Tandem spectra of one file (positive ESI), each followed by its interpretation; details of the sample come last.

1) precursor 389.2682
(107.085, 27) <C8H11+>, (119.085, 28) <C9H11+>, (133.100, 45) <C10H13+>, (135.116, 39) <C10H15+>, (145.101, 30) <C11H13+>
(147.116, 29) <C11H15+>, (157.101, 36) <C12H13+>, (159.117, 51) <C12H15+>, (161.133, 28) <C12H17+>, (175.111, 28) <C12H15O+>
(335.235, 30) <C24H31O+ (3 H2O lost)>, (353.246, 51) <C24H33O2+ (2 H2O lost)>, (371.256, 42) <C24H35O3+ (H2O lost)>, (389.267, 100) <precursor>
Result: The ion is C24H37O4+. Likely class: Steroids and steroid derivatives. Possibly formed in the source. Confidence 0.99. Observed at 2.7 min.

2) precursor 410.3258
(95.084, 15) <C7H11+>, (133.101, 14) <C10H13+>, (135.116, 21) <C10H15+>, (147.116, 18) <C11H15+>, (163.148, 15) <C12H19+>
(201.163, 14) <C15H21+>, (215.179, 19) <C16H23+ (C8H21NO4 lost)>, (221.153, 17) <C14H21O2+ (C10H23NO2 lost)>, (247.170, 19), (261.182, 16)
(337.251, 16), (355.261, 24), (357.277, 100) <C24H37O2+ (2 H2O + NH3 lost)>, (358.281, 20)
Result: Formula C24H40O4, ion [M+NH4]+. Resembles Deoxycholic acid (CC(CCC(=O)O)C1CCC2C3CCC4CC(O)CCC4(C)C3CC(O)C12C) but not peak for peak; possibly an isomer. Alternative with the same formula: ChenoDeoxyCholic acid (CC(CCC(=O)O)C1CCC2C3C(O)CC4CC(O)CCC4(C)C3CCC12C). (Lipids and lipid-like molecules / Steroids and steroid derivatives). Observed at 3.2 min.

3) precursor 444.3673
(84.079, 9) <C5H10N+>, (85.027, 42), (95.086, 19), (97.101, 9) <C7H13+>, (144.100, 34)
(150.103, 9) <C10H14O+•>, (159.113, 12), (163.042, 9), (187.147, 12) <C14H19+>, (245.157, 14)
(265.245, 18), (269.171, 16), (367.281, 17), (444.366, 100) <precursor>
Result: acylcarnitine; CAR 18:0;O; C25H49NO5; [M+H]+. Observed at 3.1 min.

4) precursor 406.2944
(145.101, 28) <C11H13+>, (147.116, 60) <C11H15+>, (161.132, 13) <C12H17+>, (199.148, 11) <C15H19+>, (211.148, 13) <C16H19+ (C8H21NO4 lost)>
(213.163, 14) <C16H21+ (C8H19NO4 lost)>, (229.159, 10) <C16H21O+ (C8H19NO3 lost)>, (307.242, 20) <C23H31+ (CH9NO4 lost)>, (325.251, 100) <C23H33O+ (CH7NO3 lost)>, (326.254, 23)
(335.235, 17) <C24H31O+ (H9NO3 lost)>, (353.247, 34) <C24H33O2+ (2 H2O + NH3 lost)>, (371.257, 52) <C24H35O3+ (H2O + NH3 lost)>, (372.261, 15)
Result: Ion C24H40NO4+, likely [M+NH4]+ of C24H36O4; structure open. Likely class: Steroids and steroid derivatives. Confidence 0.96. Observed at 3.1 min.
Possible structures for C24H36O4 [M+NH4]+ (probability): 3,12-Diketocholanic acid, CC(CCC(=O)O)C1CCC2C3CCC4CC(=O)CCC4(C)C3CC(=O)C12C (0.45); 3,7-Diketocholanic acid, CC(CCC(=O)O)C1CCC2C3C(=O)CC4CC(=O)CCC4(C)C3CCC12C (0.07); none of these (0.48)

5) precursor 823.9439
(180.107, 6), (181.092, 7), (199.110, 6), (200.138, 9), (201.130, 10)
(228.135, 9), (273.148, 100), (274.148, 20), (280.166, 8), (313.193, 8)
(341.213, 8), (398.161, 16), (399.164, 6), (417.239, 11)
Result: Unassigned. Observed at 2.3 min.

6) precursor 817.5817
(159.116, 5) <C12H15+>, (161.132, 3), (193.122, 2), (313.216, 2), (319.241, 2)
(337.252, 9) <C24H33O+>, (338.254, 2), (343.262, 2), (355.263, 100) <C24H35O2+>, (356.266, 18)
(357.269, 2), (373.274, 48) <C24H37O3+>, (374.277, 11), (391.283, 2)
Result: The ion is C48H81O10+. Likely class: Steroids and steroid derivatives. Confidence 1.00. Observed at 2.4 min.
Possible structures for C24H40O5 [2M+H]+ (probability): cholic acid, CC(CCC(=O)O)C1CCC2C3C(O)CC4CC(O)CCC4(C)C3CC(O)C12C (0.30); none of these (0.70)

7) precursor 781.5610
(268.260, 59), (269.268, 18), (309.256, 49) <C23H33+>, (327.268, 78) <C23H35O+>, (328.270, 18)
(337.251, 16) <C24H33O+>, (355.261, 76) <C24H35O2+>, (356.264, 21), (373.274, 100) <C24H37O3+>, (374.275, 22)
(391.281, 36), (392.284, 17), (393.295, 27), (413.266, 47) <C26H37O4+>
Result: The ion is C48H77O8+. Confidence 0.93. Observed at 3.0 min.

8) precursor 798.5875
(268.262, 8) <C17H34NO+>, (309.258, 31) <C23H33+>, (337.254, 11), (338.269, 7) <C20H36NO3+>, (355.262, 48) <C24H35O2+>
(356.262, 18), (373.273, 93) <C24H37O3+>, (374.275, 41), (391.283, 100) <C24H39O4+>, (392.288, 28)
(409.218, 8), (411.246, 7), (413.265, 53) <C26H37O4+>, (414.265, 10)
Result: The ion is C48H80NO8+. Another ion of the same compound would help confirm this. Confidence 0.98. Observed at 3.0 min.

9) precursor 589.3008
(297.120, 22) <C14H19NO6+•>, (299.138, 48) <C17H19N2O3+>, (343.164, 63) <C19H23N2O4+>, (344.173, 28) <C22H22N3O+>, (348.204, 25) <C19H28N2O4+•>
(405.206, 20) <C26H29O4+ (C7H12N4O2 lost)>, (406.211, 27) <C24H28N3O3+ (C9H13NO3 lost)>, (462.203, 27) <C31H28NO3+ (C2H13N3O3 lost)>, (463.209, 40) <C28H31O6+ (C5H10N4 lost)>, (464.217, 86) <C26H30N3O5+ (C7H11NO lost)>
(465.223, 71), (466.231, 100) <C26H32N3O5+ (C7H9NO lost)>, (467.236, 22), (571.255, 20)
Result: Ion C33H41N4O6+, likely [M+H]+ of C33H40N4O6; structure open. Confidence 0.93. Observed at 2.4 min.
Possible structures for C33H40N4O6 [M+H]+ (probability): C=CC1=C(C)C(CC2=NC(=Cc3[nH]c(CC4NC(=O)C(C)=C4CC)c(C)c3CCC(=O)O)C(CCC(=O)O)=C2C)NC1=O (0.50); none of these (0.50)

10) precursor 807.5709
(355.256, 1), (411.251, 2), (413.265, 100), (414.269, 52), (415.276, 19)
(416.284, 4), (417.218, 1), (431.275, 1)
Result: The ion is C48H80NaO8+. Likely class: Steroids and steroid derivatives. Confidence 0.96. Observed at 2.9 min.
Possible structures for C24H40O4 [2M+Na]+ (probability): ChenoDeoxyCholic acid, CC(CCC(=O)O)C1CCC2C3C(O)CC4CC(O)CCC4(C)C3CCC12C (0.12); Hyodeoxycholic acid, CC(CCC(=O)O)C1CCC2C3CC(O)C4CC(O)CCC4(C)C3CCC12C (0.09); CC(CCC(=O)O)C1CCC2C3CCC4CC(O)CCC4(C)C3C(O)CC12C (0.07); Isodeoxycholic acid, CC(CCC(=O)O)C1CCC2C3C(O)CC4CCCCC4(C)C3CC(O)C12C (0.03); none of these (0.69)

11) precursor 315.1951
(129.070, 19) <C10H9+ (C10H18O3 lost)>, (143.084, 20) <C11H11+ (C9H16O3 lost)>, (155.085, 33) <C12H11+ (C8H16O3 lost)>, (157.101, 19) <C12H13+ (C8H14O3 lost)>, (175.111, 29) <C12H15O+ (C8H12O2 lost)>
(181.100, 32) <C14H13+ (C6H14O3 lost)>, (183.116, 23) <C14H15+ (C6H12O3 lost)>, (189.128, 24), (195.117, 100) <C15H15+ (C5H12O3 lost)>, (209.132, 42) <C16H17+ (C4H10O3 lost)>
(223.148, 31) <C17H19+ (C3H8O3 lost)>, (251.178, 67) <C19H23+ (CH2O2 + H2O lost)>, (252.183, 19), (269.190, 58) <C19H25O+ (CH2O2 lost)>
Result: The ion is C20H27O3+. Confidence 0.99. Observed at 2.5 min.

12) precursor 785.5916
(135.116, 9) <C10H15+>, (161.129, 13), (180.101, 12), (184.073, 14) <C9H12O4+•>, (209.152, 10) <C13H21O2+>
(234.130, 8), (247.173, 11), (257.224, 11) <C19H29+>, (321.253, 13), (339.265, 12)
(355.261, 9) <C24H35O2+>, (357.276, 100) <C24H37O2+>, (358.284, 29) <C24H38O2+•>, (373.272, 8) <C24H37O3+>
Result: The ion is C48H81O8+. Confidence 0.98. Observed at 2.8 min.

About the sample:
Sample origin: Mus musculus
MS platform: impact
Study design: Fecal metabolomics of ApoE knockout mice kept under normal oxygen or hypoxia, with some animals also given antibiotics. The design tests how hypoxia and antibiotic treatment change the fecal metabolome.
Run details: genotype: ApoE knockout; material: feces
Data set: ApoE-Knockout Mice Hypoxia Antibiotics
Repository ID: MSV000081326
